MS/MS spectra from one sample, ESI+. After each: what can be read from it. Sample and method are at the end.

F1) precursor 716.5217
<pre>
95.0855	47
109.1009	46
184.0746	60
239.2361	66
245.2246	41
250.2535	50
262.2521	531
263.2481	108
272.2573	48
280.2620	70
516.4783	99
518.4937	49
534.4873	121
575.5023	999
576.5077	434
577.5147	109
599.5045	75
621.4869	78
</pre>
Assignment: Ion formula C39H75NO8P+; adduct and structure open. Confidence 0.93. Retention time: 10.0 min.
Peaks:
  m/z 577.5147 C37H69O4+
  m/z 575.5023 C37H67O4+
  m/z 534.4873 C34H64NO3+
  m/z 518.4937 C34H64NO2+
  m/z 516.4783 C34H62NO2+
  m/z 280.2620 C18H34NO+
  m/z 272.2573 C16H34NO2+
  m/z 262.2521 C18H32N+
  m/z 250.2535 C17H32N+
  m/z 245.2246 C18H29+
  m/z 239.2361 C16H31O+
  m/z 184.0746 C12H10NO+
  m/z 109.1009 C8H13+
  m/z 95.0855 C7H11+

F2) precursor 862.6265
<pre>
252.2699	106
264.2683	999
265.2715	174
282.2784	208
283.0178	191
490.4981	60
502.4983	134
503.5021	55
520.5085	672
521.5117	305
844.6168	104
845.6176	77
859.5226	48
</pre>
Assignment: C46H87NO13, seen as [M+H]+: Hex2Cer 18:1;O2/16:0. Double-bond positions are not determined. Retention time: 10.1 min.
Peaks:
  m/z 844.6168 C46H86NO12+ (H2O lost)
  m/z 520.5085 C34H66NO2+
  m/z 502.4983 C34H64NO+
  m/z 490.4981 C33H64NO+
  m/z 282.2784 C18H36NO+
  m/z 264.2683 C18H34N+

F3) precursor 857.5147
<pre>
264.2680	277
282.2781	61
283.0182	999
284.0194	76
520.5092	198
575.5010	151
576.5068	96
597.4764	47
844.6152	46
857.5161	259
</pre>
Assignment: Likely formula C43H79O13P ([M+Na]+, ion C43H79NaO13P+). Confidence 1.00. Retention time: 10.1 min.
Peaks:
  m/z 857.5161 precursor
  m/z 283.0182 C6H13NaO9P+

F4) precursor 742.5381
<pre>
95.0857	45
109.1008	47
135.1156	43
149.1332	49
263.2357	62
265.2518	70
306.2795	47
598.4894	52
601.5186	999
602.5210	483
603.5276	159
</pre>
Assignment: Fragments are those of a phosphatidylethanolamine. Mass fits PE 36:3, C41H76NO8P, as [M+H]+. Retention time: 10.1 min.
Peaks:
  m/z 601.5186 C39H69O4+
  m/z 598.4894 C35H69NO4P+
  m/z 306.2795 C20H36NO+
  m/z 265.2518 C18H33O+
  m/z 263.2357 C18H31O+
  m/z 135.1156 C10H15+
  m/z 109.1008 C8H13+
  m/z 95.0857 C7H11+

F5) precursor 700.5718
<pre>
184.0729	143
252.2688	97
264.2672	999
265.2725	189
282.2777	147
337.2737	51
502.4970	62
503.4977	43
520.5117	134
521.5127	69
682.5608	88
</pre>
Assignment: hexosylceramide; HexCer 18:1;O2/16:0; C40H77NO8; [M+H]+. Double-bond positions are not determined. Retention time: 10.4 min.
Peaks:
  m/z 682.5608 C40H76NO7+ (H2O lost)
  m/z 502.4970 C34H64NO+
  m/z 337.2737 C21H37O3+
  m/z 282.2777 C18H36NO+
  m/z 264.2672 C18H34N+
  m/z 252.2688 C17H34N+

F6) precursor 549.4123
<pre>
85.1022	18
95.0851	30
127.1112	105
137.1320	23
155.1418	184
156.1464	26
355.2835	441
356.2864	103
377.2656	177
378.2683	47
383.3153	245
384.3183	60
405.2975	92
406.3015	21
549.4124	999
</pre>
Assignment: Likely formula C31H58O6 ([M+Na]+, ion C31H58NaO6+). Confidence 0.99. Retention time: 11.2 min.
Peaks:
  m/z 549.4124 precursor
  m/z 405.2975 C23H42NaO4+
  m/z 383.3153 C23H43O4+
  m/z 377.2656 C21H38NaO4+
  m/z 355.2835 C21H39O4+
  m/z 155.1418 C10H19O+
  m/z 137.1320 C10H17+
  m/z 127.1112 C8H15O+
  m/z 95.0851 C7H11+

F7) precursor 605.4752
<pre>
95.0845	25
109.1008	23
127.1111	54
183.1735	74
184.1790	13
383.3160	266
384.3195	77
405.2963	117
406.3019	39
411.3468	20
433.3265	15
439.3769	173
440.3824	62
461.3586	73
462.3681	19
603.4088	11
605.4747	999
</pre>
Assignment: Likely formula C35H66O6 ([M+Na]+, ion C35H66NaO6+). Confidence 1.00. Retention time: 12.3 min.
Peaks:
  m/z 605.4747 precursor
  m/z 461.3586 C27H50NaO4+
  m/z 433.3265 C25H46NaO4+
  m/z 411.3468 C25H47O4+
  m/z 405.2963 C23H42NaO4+
  m/z 383.3160 C23H43O4+
  m/z 183.1735 C12H23O+
  m/z 127.1111 C8H15O+
  m/z 109.1008 C8H13+
  m/z 95.0845 C7H11+

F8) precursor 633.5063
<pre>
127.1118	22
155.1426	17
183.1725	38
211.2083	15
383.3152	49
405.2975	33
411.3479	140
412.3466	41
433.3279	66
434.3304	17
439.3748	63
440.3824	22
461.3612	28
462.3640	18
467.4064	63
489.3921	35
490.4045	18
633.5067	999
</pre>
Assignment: Likely formula C37H70O6 ([M+Na]+, ion C37H70NaO6+). Confidence 0.99. Retention time: 13.1 min.
Peaks:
  m/z 633.5067 precursor
  m/z 489.3921 C29H54NaO4+
  m/z 461.3612 C27H50NaO4+
  m/z 433.3279 C25H46NaO4+
  m/z 411.3479 C25H47O4+
  m/z 405.2975 C23H42NaO4+
  m/z 383.3152 C23H43O4+
  m/z 183.1725 C12H23O+
  m/z 155.1426 C10H19O+
  m/z 127.1118 C8H15O+

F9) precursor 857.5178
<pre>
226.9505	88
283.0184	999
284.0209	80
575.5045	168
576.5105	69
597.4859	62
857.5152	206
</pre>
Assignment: Likely formula C43H79O13P ([M+Na]+, ion C43H79NaO13P+). Confidence 0.98. Retention time: 13.2 min.
Peaks:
  m/z 857.5152 precursor
  m/z 575.5045 C37H67O4+

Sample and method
Source given for the study: food fermentation metagenome
Mass spectrometer: maXis
Preparation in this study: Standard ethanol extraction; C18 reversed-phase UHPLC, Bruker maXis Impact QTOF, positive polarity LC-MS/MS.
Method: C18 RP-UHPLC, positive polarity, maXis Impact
Food category: Enfamil_EnfaCare_LIPIL_infant_formula_NS_as_to_form
Extract: ethanol
Material: enfacare 22
Dataset: GFOP - Food - Plate18 fermentedLQ
